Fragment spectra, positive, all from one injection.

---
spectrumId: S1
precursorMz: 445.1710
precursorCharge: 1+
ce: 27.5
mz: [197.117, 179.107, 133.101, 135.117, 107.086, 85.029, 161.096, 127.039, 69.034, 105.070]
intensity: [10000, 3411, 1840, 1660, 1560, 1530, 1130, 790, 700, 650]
label: ["C11H17O3+", "C11H15O2+", "C10H13+", "C10H15+", "C8H11+", "C4H5O2+", "C11H13O+", "C6H7O3+", "C4H5O+", "C8H9+"]
Interpretation: Ion C20H29O11+, likely [M+H]+ of C20H28O11; structure open. Estimated probability 0.99.
Candidates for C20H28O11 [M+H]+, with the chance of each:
- CC1(C)CC(OC2OC(COC(=O)CC(=O)O)C(O)C(O)C2O)CC2(C)OC(=O)C=C12 (in silico): 0.11
- not listed: 0.89

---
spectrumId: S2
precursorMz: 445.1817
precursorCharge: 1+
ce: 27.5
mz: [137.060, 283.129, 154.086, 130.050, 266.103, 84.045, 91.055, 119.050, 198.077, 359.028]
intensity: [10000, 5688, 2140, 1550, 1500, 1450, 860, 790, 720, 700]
label: ["C8H9O2+", "C13H19N2O5+", "C8H12NO2+", "C5H8NO3+", "C13H16NO5+", "C4H6NO+", "C7H7+", "C8H7O+", "C9H12NO4+", null]
Interpretation: Ion C19H29N2O10+, likely [M+H]+ of C19H28N2O10; structure open. Estimated probability 0.98.

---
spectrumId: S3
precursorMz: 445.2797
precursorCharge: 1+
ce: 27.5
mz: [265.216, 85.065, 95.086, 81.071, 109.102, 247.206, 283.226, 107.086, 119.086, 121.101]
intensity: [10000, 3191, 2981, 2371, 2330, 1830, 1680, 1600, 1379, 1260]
label: ["C17H29O2+", "C5H9O+", "C7H11+", "C6H9+", "C8H13+", "C17H27O+", null, "C8H11+", "C9H11+", "C9H13+"]
Interpretation: Ion formula probably C23H41O8+. Estimated probability 0.63.

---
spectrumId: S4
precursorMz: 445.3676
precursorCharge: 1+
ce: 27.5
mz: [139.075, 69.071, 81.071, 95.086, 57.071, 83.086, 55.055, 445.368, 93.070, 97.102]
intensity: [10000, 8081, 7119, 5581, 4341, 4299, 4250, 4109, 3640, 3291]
label: ["C8H11O2+", "C5H9+", "C6H9+", "C7H11+", "C4H9+", "C6H11+", "C4H7+", "C29H49O3+ precursor", "C7H9+", "C7H13+"]
Interpretation: The ion is C29H49O3+. Estimated probability 0.98.
Candidates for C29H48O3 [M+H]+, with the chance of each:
- Cc1c(C)c2c(c(C=O)c1O)CCC(C)(CCCC(C)CCCC(C)CCCC(C)C)O2: 0.08
- CC(=CCC1=C(C)C(=O)C2(C)OC2(C)C1=O)CCCC(C)CCCC(C)CCCC(C)C: 0.04
- not listed: 0.88

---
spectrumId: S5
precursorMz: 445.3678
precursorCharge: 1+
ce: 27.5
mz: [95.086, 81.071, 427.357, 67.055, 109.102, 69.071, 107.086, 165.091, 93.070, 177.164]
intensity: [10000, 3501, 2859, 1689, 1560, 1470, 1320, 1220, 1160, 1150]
label: ["C7H11+", "C6H9+", null, "C5H7+", "C8H13+", "C5H9+", "C8H11+", "C10H13O2+", "C7H9+", "C13H21+"]
Interpretation: The ion is C29H49O3+. Estimated probability 1.00.

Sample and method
Source given for the study: Adiantum capillus-veneris
MS platform: Q Exactive
Title: Reference metabolome of Adiantum capillus-veneris, several tissues, redundant spectra removed
